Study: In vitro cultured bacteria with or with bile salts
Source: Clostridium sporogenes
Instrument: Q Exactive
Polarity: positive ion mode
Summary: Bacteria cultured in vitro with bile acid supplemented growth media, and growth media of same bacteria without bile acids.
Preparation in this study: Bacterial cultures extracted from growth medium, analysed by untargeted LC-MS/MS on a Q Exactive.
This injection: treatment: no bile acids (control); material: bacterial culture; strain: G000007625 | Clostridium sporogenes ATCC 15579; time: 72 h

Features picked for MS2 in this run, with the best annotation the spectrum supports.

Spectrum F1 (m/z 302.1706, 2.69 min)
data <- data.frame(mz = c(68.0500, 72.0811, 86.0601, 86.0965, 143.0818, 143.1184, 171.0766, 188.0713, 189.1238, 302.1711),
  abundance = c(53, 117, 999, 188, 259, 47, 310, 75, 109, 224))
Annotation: Likely formula C13H23N3O5 ([M+H]+, ion C13H24N3O5+). Likely class: Carboxylic acids and derivatives.
Peak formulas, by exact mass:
- 302.1711 C13H24N3O5+ (precursor)
- 189.1238 C8H17N2O3+ (loss of C5H7NO2)
- 188.0713 C11H10NO2+ (loss of C2H14N2O3)
- 171.0766 C7H11N2O3+ (loss of C6H13NO2)
- 143.1184 C7H15N2O+ (loss of C6H9NO4)
- 143.0818 C6H11N2O2+ (loss of C7H13NO3)
- 86.0965 C5H12N+
- 86.0601 C4H8NO+
- 72.0811 C4H10N+
- 68.0500 C4H6N+
Possible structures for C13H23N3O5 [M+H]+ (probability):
- CC(C)CC(NC(=O)CNC(=O)C1CC(O)CN1)C(=O)O (in silico), p=0.10
- CCC(C)C(NC(=O)CNC(=O)C1CC(O)CN1)C(=O)O (in silico), p=0.06
- not listed, p=0.84

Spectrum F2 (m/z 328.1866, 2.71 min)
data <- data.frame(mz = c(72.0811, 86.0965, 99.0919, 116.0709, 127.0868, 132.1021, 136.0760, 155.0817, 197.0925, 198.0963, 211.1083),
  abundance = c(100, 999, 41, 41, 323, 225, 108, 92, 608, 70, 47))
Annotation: Likely formula C15H25N3O5 ([M+H]+, ion C15H26N3O5+).
Peak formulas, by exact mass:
- 211.1083 C10H15N2O3+ (loss of C5H11NO2)
- 197.0925 C9H13N2O3+ (loss of C6H13NO2)
- 155.0817 C7H11N2O2+ (loss of C8H15NO3)
- 136.0760 C8H10NO+ (loss of C7H16N2O4)
- 132.1021 C6H14NO2+ (loss of C9H12N2O3)
- 127.0868 C6H11N2O+
- 116.0709 C5H10NO2+
- 99.0919 C5H11N2+
- 86.0965 C5H12N+
- 72.0811 C4H10N+
Possible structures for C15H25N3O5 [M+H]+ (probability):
- CCC(C)C(NC(=O)CC1N=C(O)C(C(C)C)N=C1O)C(=O)O (in silico), p=0.08
- CC(C)CC(NC(=O)CC1N=C(O)C(C(C)C)N=C1O)C(=O)O (in silico), p=0.06
- not listed, p=0.86

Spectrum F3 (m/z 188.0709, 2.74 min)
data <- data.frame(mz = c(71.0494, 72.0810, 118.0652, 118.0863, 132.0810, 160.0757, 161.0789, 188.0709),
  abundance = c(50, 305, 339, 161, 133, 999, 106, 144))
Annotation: Ion formula C11H10NO2+; adduct and structure open.
Peak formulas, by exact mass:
- 188.0709 C11H10NO2+ (precursor)
- 160.0757 C10H10NO+ (loss of CO)
- 132.0810 C9H10N+ (loss of C2O2)
- 118.0652 C8H8N+ (loss of C3H2O2)

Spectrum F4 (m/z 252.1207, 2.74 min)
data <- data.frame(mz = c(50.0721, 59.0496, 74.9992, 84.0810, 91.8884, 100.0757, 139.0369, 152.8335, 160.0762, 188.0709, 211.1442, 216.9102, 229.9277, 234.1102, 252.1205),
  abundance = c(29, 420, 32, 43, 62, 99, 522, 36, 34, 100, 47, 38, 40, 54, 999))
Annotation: Likely formula C11H19NO4 ([M+Na]+, ion C11H19NNaO4+). Likely class: Carboxylic acids and derivatives.
Peak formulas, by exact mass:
- 252.1205 C11H19NNaO4+ (precursor)
- 234.1102 C11H17NNaO3+ (loss of H2O)
- 160.0762 C10H10NO+ (loss of CH9NaO3)
- 139.0369 C5H8NaO3+ (loss of C6H11NO)
- 100.0757 C5H10NO+ (loss of C6H9NaO3)
- 84.0810 C5H10N+ (loss of C6H9NaO4)
- 59.0496 C3H7O+ (loss of C8H12NNaO3)

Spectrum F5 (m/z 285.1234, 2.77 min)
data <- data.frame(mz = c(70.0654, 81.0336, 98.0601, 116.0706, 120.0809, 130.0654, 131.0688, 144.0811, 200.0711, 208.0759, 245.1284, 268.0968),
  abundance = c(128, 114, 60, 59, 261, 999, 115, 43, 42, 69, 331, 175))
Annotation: Likely formula C16H16N2O3 ([M+H]+, ion C16H17N2O3+).
Peak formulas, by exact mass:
- 268.0968 C16H14NO3+ (loss of NH3)
- 208.0759 C14H10NO+ (loss of C2H7NO2)
- 200.0711 C12H10NO2+ (loss of C4H7NO)
- 144.0811 C10H10N+ (loss of C6H7NO3)
- 130.0654 C9H8N+ (loss of C7H9NO3)
- 120.0809 C8H10N+ (loss of C8H7NO3)
- 116.0706 C5H10NO2+ (loss of C11H7NO)
- 98.0601 C5H8NO+ (loss of C11H9NO2)
- 81.0336 C5H5O+
- 70.0654 C4H8N+

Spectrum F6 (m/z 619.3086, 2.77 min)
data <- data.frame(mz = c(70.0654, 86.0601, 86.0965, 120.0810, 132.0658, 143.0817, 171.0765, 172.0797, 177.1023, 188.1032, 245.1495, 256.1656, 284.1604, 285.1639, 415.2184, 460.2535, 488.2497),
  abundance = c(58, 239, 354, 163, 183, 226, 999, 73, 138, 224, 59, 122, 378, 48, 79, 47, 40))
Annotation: Likely formula C29H42N6O9 ([M+H]+, ion C29H43N6O9+). Likely class: Carboxylic acids and derivatives.
Peak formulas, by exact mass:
- 488.2497 C24H34N5O6+ (loss of C5H9NO3)
- 460.2535 C22H38NO9+ (loss of C7H5N5)
- 415.2184 C18H31N4O7+
- 284.1604 C13H22N3O4+
- 256.1656 C12H22N3O3+
- 245.1495 C11H21N2O4+
- 188.1032 C7H14N3O3+
- 177.1023 C10H13N2O+
- 171.0765 C7H11N2O3+
- 143.0817 C6H11N2O2+
- 132.0658 C5H10NO3+
- 120.0810 C8H10N+
- 86.0965 C5H12N+
- 86.0601 C4H8NO+
- 70.0654 C4H8N+
Possible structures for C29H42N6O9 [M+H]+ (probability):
- CC(C)CC(NC(=O)CNC(=O)C1CC(O)CN1C(=O)C(Cc1ccccc1)NC(=O)CN)C(=O)N1CC(O)CC1C(=O)O (in silico), p=0.12
- CCC(C)C(NC(=O)CNC(=O)C1CC(O)CN1C(=O)C(Cc1ccccc1)NC(=O)CN)C(=O)N1CC(O)CC1C(=O)O (in silico), p=0.03
- not listed, p=0.85

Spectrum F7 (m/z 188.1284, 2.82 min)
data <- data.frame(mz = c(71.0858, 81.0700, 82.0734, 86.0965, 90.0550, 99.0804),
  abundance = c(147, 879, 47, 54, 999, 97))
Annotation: Likely formula C9H17NO3 ([M+H]+, ion C9H18NO3+). Likely class: Carboxylic acids and derivatives.
Peak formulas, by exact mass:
- 99.0804 C6H11O+ (loss of C3H7NO2)
- 90.0550 C3H8NO2+ (loss of C6H10O)
- 86.0965 C5H12N+ (loss of C4H6O3)
- 81.0700 C6H9+ (loss of C3H9NO3)
- 71.0858 C5H11+ (loss of C4H7NO3)
Possible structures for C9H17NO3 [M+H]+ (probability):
- 2-(4-methylpentanoylamino)propanoic acid, CC(C)CCC(=O)NC(C)C(=O)O (in silico), p=0.16
- 2-(hexanoylamino)propanoic acid, CCCCCC(=O)NC(C)C(=O)O, p=0.04
- not listed, p=0.80

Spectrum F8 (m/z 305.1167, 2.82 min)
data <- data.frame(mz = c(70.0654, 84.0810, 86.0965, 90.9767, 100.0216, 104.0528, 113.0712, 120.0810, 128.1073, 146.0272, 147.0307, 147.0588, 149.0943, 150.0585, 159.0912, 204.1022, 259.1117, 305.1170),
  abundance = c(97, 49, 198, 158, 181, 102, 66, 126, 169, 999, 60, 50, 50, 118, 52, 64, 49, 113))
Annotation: Likely formula C12H20N2O5S ([M+H]+, ion C12H21N2O5S+). Likely class: Carboxylic acids and derivatives.
Peak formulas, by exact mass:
- 305.1170 C12H21N2O5S+ (precursor)
- 259.1117 C11H19N2O3S+ (loss of CH2O2)
- 204.1022 C12H14NO2+ (loss of H7NO3S)
- 159.0912 C10H11N2+ (loss of C2H10O5S)
- 150.0585 C5H12NO2S+ (loss of C7H9NO3)
- 147.0588 C5H11N2OS+ (loss of C7H10O4)
- 146.0272 C5H8NO2S+ (loss of C7H13NO3)
- 128.1073 C7H14NO+ (loss of C5H7NO4S)
- 120.0810 C8H10N+ (loss of C4H11NO5S)
- 113.0712 C5H9N2O+ (loss of C7H12O4S)
- 104.0528 C4H10NS+
- 100.0216 C4H6NS+
- 86.0965 C5H12N+
- 84.0810 C5H10N+
- 70.0654 C4H8N+

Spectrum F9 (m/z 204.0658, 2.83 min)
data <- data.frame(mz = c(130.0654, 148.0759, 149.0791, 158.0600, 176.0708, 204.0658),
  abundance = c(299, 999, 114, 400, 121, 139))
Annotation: Ion formula C11H10NO3+; adduct and structure open.
Peak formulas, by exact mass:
- 204.0658 C11H10NO3+ (precursor)
- 176.0708 C10H10NO2+ (loss of CO)
- 158.0600 C10H8NO+ (loss of CH2O2)
- 148.0759 C9H10NO+ (loss of C2O2)
- 130.0654 C9H8N+ (loss of C2H2O3)

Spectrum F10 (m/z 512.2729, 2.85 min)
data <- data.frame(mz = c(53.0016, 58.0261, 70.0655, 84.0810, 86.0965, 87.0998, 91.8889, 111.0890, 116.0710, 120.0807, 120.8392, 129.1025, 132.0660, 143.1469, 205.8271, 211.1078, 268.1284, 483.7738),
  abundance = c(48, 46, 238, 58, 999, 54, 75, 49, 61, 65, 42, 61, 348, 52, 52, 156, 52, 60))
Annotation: Likely formula C23H37N5O8 ([M+H]+, ion C23H38N5O8+).
Peak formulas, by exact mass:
- 268.1284 C12H18N3O4+
- 211.1078 C10H15N2O3+
- 132.0660 C5H10NO3+
- 129.1025 C6H13N2O+
- 120.0807 C8H10N+
- 116.0710 C5H10NO2+
- 86.0965 C5H12N+
- 84.0810 C5H10N+
- 70.0655 C4H8N+
- 53.0016 C3HO+

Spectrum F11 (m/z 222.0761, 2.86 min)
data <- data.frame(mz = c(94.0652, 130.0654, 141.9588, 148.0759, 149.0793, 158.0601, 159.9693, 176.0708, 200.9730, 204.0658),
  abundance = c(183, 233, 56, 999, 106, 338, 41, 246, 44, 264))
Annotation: Likely formula C11H11NO4 ([M+H]+, ion C11H12NO4+).
Peak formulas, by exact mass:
- 204.0658 C11H10NO3+ (loss of H2O)
- 176.0708 C10H10NO2+ (loss of CH2O2)
- 158.0601 C10H8NO+ (loss of CH2O2 + H2O)
- 148.0759 C9H10NO+ (loss of C2H2O3)
- 130.0654 C9H8N+ (loss of C2H4O4)
- 94.0652 C6H8N+ (loss of C5H4O4)

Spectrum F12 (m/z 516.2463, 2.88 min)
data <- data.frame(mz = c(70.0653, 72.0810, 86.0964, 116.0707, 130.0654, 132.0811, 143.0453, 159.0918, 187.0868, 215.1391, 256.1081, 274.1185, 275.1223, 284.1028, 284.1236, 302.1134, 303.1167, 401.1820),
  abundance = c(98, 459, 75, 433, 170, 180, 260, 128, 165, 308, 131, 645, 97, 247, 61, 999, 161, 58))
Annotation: Likely formula C25H33N5O7 ([M+H]+, ion C25H34N5O7+). Likely class: Polypeptides.
Peak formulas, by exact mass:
- 401.1820 C20H25N4O5+ (loss of C5H9NO2)
- 302.1134 C15H16N3O4+
- 284.1236 C12H18N3O5+
- 284.1028 C15H14N3O3+
- 274.1185 C14H16N3O3+
- 256.1081 C14H14N3O2+
- 215.1391 C10H19N2O3+
- 187.0868 C11H11N2O+
- 159.0918 C10H11N2+
- 143.0453 C5H7N2O3+
- 132.0811 C9H10N+
- 130.0654 C9H8N+
- 116.0707 C5H10NO2+
- 86.0964 C5H12N+
- 72.0810 C4H10N+
- 70.0653 C4H8N+
Possible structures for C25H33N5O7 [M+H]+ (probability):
- CC(C)C(NC(=O)C(Cc1c[nH]c2ccccc12)NC(=O)C(N)CC(=O)O)C(=O)N1CCCC1C(=O)O (in silico), p=0.22
- not listed, p=0.78

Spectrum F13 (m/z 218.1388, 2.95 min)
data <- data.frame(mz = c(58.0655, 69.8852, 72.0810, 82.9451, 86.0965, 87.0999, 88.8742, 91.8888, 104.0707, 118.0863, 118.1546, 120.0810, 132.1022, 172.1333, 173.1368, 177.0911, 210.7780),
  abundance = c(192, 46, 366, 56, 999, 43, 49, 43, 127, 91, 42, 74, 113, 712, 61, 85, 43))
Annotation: Ion formula C10H20NO4+; adduct and structure open. Likely class: Carboxylic acids and derivatives.
Peak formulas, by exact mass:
- 172.1333 C9H18NO2+ (loss of CH2O2)
- 132.1022 C6H14NO2+ (loss of C4H6O2)
- 120.0810 C8H10N+ (loss of C2H10O4)
- 118.0863 C5H12NO2+ (loss of C5H8O2)
- 104.0707 C4H10NO2+ (loss of C6H10O2)
- 86.0965 C5H12N+ (loss of C5H8O4)
- 72.0810 C4H10N+ (loss of C6H10O4)
- 58.0655 C3H8N+ (loss of C7H12O4)

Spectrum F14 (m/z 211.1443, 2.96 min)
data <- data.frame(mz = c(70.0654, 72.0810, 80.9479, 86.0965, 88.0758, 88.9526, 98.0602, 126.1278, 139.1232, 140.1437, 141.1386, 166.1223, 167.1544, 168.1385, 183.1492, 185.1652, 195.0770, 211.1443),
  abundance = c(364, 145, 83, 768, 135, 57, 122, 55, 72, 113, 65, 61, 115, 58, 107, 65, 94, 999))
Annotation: Ion formula C11H19N2O2+; adduct and structure open. Likely class: Carboxylic acids and derivatives.
Peak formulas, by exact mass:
- 211.1443 C11H19N2O2+ (precursor)
- 183.1492 C10H19N2O+ (loss of CO)
- 168.1385 C10H18NO+ (loss of HNCO)
- 167.1544 C10H19N2+ (loss of CO2)
- 166.1223 C10H16NO+ (loss of CH3NO)
- 141.1386 C8H17N2+ (loss of C3H2O2)
- 140.1437 C9H18N+ (loss of C2HNO2)
- 139.1232 C8H15N2+ (loss of C3H4O2)
- 126.1278 C8H16N+ (loss of C3H3NO2)
- 98.0602 C5H8NO+ (loss of C6H11NO)
- 88.0758 C4H10NO+ (loss of C7H9NO)
- 86.0965 C5H12N+ (loss of C6H7NO2)
- 72.0810 C4H10N+ (loss of C7H9NO2)
- 70.0654 C4H8N+ (loss of C7H11NO2)

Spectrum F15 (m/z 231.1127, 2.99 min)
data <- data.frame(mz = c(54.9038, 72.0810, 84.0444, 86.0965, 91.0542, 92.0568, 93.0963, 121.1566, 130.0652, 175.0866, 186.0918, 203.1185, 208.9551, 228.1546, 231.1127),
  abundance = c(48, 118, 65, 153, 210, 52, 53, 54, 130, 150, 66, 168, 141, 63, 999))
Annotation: Ion formula C13H15N2O2+; adduct and structure open. Likely class: Carboxylic acids and derivatives.
Peak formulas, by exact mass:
- 231.1127 C13H15N2O2+ (precursor)
- 203.1185 C12H15N2O+ (loss of CO)
- 186.0918 C12H12NO+ (loss of CH3NO)
- 175.0866 C10H11N2O+ (loss of C3H4O)
- 130.0652 C9H8N+ (loss of C4H7NO2)
- 91.0542 C7H7+ (loss of C6H8N2O2)
- 84.0444 C4H6NO+ (loss of C9H9NO)
- 72.0810 C4H10N+ (loss of C9H5NO2)
Possible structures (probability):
- O=C1NC2CCC(=O)N2C1Cc1ccccc1 as [M+H]+, p=0.06
- 3-benzyl-6-(2-hydroxyethyl)piperazine-2,5-dione, O=C1NC(Cc2ccccc2)C(=O)NC1CCO as [M+H-H2O]+, p=0.04
- not listed, p=0.90

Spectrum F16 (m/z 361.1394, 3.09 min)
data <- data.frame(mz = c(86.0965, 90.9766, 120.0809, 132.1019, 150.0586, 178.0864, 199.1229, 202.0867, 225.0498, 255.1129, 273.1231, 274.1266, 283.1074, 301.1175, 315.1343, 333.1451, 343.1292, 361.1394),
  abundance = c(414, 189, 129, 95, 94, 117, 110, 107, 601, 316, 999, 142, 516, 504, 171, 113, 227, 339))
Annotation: Likely formula C18H20N2O6 ([M+H]+, ion C18H21N2O6+).
Peak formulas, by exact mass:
- 361.1394 C18H21N2O6+ (precursor)
- 343.1292 C18H19N2O5+ (loss of H2O)
- 333.1451 C17H21N2O5+ (loss of CO)
- 315.1343 C17H19N2O4+ (loss of CH2O2)
- 301.1175 C16H17N2O4+ (loss of C2H4O2)
- 283.1074 C16H15N2O3+ (loss of C2H6O3)
- 273.1231 C15H17N2O3+ (loss of C3H4O3)
- 255.1129 C15H15N2O2+ (loss of C3H6O4)
- 225.0498 C9H9N2O5+ (loss of C9H12O)
- 202.0867 C12H12NO2+ (loss of C6H9NO4)
- 199.1229 C13H15N2+ (loss of C5H6O6)
- 178.0864 C10H12NO2+ (loss of C8H9NO4)
- 132.1019 C6H14NO2+
- 120.0809 C8H10N+
- 86.0965 C5H12N+
Possible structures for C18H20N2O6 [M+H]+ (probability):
- CC1=C(CCC(=O)O)C(=Cc2[nH]c(C=O)c(C)c2CCC(=O)O)NC1=O (in silico), p=0.09
- Cc1c(-c2[nH]c(C=O)c(CCC(=O)O)c2C)[nH]c(C=O)c1CCC(=O)O (in silico), p=0.03
- Cc1c(C=O)[nH]c(-c2[nH]c(C=O)c(C)c2CCC(=O)O)c1CCC(=O)O (in silico), p=0.03
- not listed, p=0.85

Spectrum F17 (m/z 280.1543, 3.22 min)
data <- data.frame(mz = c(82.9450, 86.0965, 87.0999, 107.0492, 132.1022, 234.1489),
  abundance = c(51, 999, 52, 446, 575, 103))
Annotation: Ion formula C15H22NO4+; adduct and structure open. Likely class: Carboxylic acids and derivatives.
Peak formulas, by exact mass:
- 234.1489 C14H20NO2+ (loss of CH2O2)
- 132.1022 C6H14NO2+ (loss of C9H8O2)
- 107.0492 C7H7O+ (loss of C8H15NO3)
- 86.0965 C5H12N+ (loss of C10H10O4)

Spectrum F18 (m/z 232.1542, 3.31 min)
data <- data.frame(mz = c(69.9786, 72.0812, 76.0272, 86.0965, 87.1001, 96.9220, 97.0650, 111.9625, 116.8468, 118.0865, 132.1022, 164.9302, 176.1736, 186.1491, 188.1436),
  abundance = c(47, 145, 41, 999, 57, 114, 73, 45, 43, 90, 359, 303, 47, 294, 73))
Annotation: Ion formula C11H22NO4+; adduct and structure open. Likely class: Carboxylic acids and derivatives.
Peak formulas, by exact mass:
- 186.1491 C10H20NO2+ (loss of CH2O2)
- 132.1022 C6H14NO2+ (loss of C5H8O2)
- 118.0865 C5H12NO2+ (loss of C6H10O2)
- 97.0650 C6H9O+ (loss of C5H13NO3)
- 86.0965 C5H12N+ (loss of C6H10O4)
- 72.0812 C4H10N+ (loss of C7H12O4)

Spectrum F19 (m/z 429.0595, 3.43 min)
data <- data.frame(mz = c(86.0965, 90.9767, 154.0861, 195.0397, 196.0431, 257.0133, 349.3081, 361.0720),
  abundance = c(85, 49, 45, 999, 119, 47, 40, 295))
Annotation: Not annotated.

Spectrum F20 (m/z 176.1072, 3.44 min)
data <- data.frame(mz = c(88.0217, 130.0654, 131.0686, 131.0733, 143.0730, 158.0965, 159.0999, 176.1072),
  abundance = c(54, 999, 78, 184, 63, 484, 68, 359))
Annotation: Likely formula C11H13NO ([M+H]+, ion C11H14NO+).
Peak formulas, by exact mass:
- 176.1072 C11H14NO+ (precursor)
- 158.0965 C11H12N+ (loss of H2O)
- 131.0733 C9H9N+•
- 130.0654 C9H8N+ (loss of C2H6O)
Possible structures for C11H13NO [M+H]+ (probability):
- 3-(1H-indol-3-yl)propan-1-ol, OCCCc1c[nH]c2ccccc12, p=0.11
- not listed, p=0.89

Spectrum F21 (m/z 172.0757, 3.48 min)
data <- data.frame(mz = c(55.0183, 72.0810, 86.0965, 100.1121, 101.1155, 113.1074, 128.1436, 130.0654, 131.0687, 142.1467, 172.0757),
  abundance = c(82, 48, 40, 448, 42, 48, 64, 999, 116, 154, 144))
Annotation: Likely formula C11H9NO ([M+H]+, ion C11H10NO+).
Peak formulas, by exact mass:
- 172.0757 C11H10NO+ (precursor)
- 130.0654 C9H8N+ (loss of C2H2O)
- 55.0183 C3H3O+ (loss of C8H7N)
Possible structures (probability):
- Indole-3-propionic acid, O=C(O)CCc1c[nH]c2ccccc12 as [M+H-H2O]+, p=0.19
- 2H-[1,3]oxazino[3,2-a]indole, C1=Cn2c(cc3ccccc32)OC1 as [M+H]+, p=0.07
- not listed, p=0.74

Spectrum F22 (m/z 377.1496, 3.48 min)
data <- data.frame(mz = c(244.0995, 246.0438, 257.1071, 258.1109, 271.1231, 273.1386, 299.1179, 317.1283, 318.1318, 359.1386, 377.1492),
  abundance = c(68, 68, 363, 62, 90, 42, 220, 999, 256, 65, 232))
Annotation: Likely formula C22H20N2O4 ([M+H]+, ion C22H21N2O4+). Likely class: Indoles and derivatives.
Peak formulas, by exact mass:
- 377.1492 C22H21N2O4+ (precursor)
- 359.1386 C22H19N2O3+ (loss of H2O)
- 317.1283 C20H17N2O2+ (loss of C2H4O2)
- 299.1179 C20H15N2O+ (loss of C2H6O3)
- 273.1386 C19H17N2+ (loss of C3H4O4)
- 271.1231 C19H15N2+ (loss of C3H6O4)
- 257.1071 C18H13N2+ (loss of C4H8O4)
Possible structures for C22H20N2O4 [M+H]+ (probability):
- O=C(O)CCc1c(-c2[nH]c3ccccc3c2CCC(=O)O)[nH]c2ccccc12 (in silico), p=0.11
- not listed, p=0.89

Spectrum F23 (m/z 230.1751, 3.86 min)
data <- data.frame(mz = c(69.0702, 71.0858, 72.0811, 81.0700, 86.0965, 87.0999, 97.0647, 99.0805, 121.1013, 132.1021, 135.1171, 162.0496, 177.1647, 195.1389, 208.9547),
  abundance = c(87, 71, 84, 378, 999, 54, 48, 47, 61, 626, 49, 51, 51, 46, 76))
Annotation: Level 3: related to FA 10:1 amide of leucine, with -C4H6 (-54.0470 Da). Ion C12H24NO3+, neutral C12H23NO3. Treat the relationship as a lead only.
Peak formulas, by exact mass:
- 135.1171 C10H15+ (loss of C2H9NO3)
- 132.1021 C6H14NO2+ (loss of C6H10O)
- 99.0805 C6H11O+ (loss of C6H13NO2)
- 97.0647 C6H9O+ (loss of C6H15NO2)
- 86.0965 C5H12N+ (loss of C7H12O3)
- 81.0700 C6H9+ (loss of C6H15NO3)
- 69.0702 C5H9+ (loss of C7H15NO3)

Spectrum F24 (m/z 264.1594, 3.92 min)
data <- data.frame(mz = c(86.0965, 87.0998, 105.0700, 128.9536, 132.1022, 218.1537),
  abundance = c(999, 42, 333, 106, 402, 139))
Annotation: Likely formula C15H21NO3 ([M+H]+, ion C15H22NO3+). Likely class: Carboxylic acids and derivatives.
Peak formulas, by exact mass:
- 218.1537 C14H20NO+ (loss of CH2O2)
- 132.1022 C6H14NO2+ (loss of C9H8O)
- 105.0700 C8H9+ (loss of C7H13NO3)
- 86.0965 C5H12N+ (loss of C10H10O3)

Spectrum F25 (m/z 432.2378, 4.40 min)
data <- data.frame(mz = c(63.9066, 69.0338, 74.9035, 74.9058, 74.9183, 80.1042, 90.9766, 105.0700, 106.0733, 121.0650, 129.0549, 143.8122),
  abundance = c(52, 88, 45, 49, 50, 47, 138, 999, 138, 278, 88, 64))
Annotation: Likely formula C24H30O6 ([M+NH4]+, ion C24H34NO6+).
Peak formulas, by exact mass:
- 129.0549 C6H9O3+
- 121.0650 C8H9O+
- 105.0700 C8H9+
- 69.0338 C4H5O+

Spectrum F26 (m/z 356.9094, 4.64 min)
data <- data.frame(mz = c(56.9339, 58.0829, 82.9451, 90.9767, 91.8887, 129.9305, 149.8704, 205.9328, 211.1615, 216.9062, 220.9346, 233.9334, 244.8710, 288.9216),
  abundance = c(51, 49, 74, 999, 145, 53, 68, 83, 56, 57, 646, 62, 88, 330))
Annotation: Unassigned.

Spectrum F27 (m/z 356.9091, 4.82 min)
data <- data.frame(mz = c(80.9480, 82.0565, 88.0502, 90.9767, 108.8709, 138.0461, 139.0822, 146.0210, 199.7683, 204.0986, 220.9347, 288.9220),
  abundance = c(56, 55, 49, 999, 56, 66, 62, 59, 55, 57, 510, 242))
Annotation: Unassigned.

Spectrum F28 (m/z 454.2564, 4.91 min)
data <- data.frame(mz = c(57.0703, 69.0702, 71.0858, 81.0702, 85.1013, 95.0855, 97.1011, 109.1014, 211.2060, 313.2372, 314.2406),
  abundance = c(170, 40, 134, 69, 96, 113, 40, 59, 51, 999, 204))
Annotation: Best formula C20H40NO8P as [M+H]+; not identified further.
Peak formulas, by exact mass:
- 313.2372 C18H33O4+ (loss of C2H8NO4P)
- 211.2060 C14H27O+
- 109.1014 C8H13+
- 97.1011 C7H13+
- 95.0855 C7H11+
- 85.1013 C6H13+
- 81.0702 C6H9+
- 71.0858 C5H11+
- 69.0702 C5H9+
- 57.0703 C4H9+

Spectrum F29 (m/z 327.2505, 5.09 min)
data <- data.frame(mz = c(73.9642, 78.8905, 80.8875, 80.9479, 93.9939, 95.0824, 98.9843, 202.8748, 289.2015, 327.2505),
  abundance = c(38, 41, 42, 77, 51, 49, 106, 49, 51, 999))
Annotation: Unknown.
